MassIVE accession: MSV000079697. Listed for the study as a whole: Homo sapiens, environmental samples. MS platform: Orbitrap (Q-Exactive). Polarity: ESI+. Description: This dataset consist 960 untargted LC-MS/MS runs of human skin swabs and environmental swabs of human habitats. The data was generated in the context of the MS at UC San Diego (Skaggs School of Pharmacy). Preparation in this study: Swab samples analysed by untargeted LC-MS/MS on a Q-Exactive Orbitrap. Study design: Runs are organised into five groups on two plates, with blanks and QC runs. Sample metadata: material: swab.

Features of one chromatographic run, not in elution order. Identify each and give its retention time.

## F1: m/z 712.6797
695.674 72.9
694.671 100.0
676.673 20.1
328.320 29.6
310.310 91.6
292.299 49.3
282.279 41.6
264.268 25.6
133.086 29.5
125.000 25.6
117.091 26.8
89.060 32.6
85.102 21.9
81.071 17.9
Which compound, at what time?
Lipid Cer 44:0;O4 (C44H89NO5, [M+H]+); chains and positions are not fixed. RT = 6.3 min

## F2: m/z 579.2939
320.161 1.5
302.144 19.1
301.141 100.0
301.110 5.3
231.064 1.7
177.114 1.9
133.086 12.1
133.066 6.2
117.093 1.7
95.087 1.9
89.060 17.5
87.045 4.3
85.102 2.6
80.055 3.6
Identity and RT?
Composition C32H44NaO8+; not identified further. RT = 5.4 min

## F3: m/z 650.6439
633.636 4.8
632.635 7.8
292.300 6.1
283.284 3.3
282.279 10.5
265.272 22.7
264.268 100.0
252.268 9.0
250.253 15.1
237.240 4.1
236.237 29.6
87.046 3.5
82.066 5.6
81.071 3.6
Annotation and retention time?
Fragments are those of a ceramide. Mass fits Cer 18:1;O2/24:0, C42H83NO3, as [M+H]+. RT = 6.7 min

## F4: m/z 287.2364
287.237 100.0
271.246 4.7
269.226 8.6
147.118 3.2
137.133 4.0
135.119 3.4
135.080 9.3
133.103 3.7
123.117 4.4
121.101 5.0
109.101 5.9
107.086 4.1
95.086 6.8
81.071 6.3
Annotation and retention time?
Composition C20H31O+; not identified further. RT = 5.8 min

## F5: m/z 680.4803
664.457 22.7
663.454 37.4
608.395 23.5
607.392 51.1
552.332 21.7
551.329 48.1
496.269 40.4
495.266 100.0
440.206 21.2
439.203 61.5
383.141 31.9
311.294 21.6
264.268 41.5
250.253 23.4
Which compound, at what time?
Composition C42H67NO4P+; not identified further. RT = 6.1 min
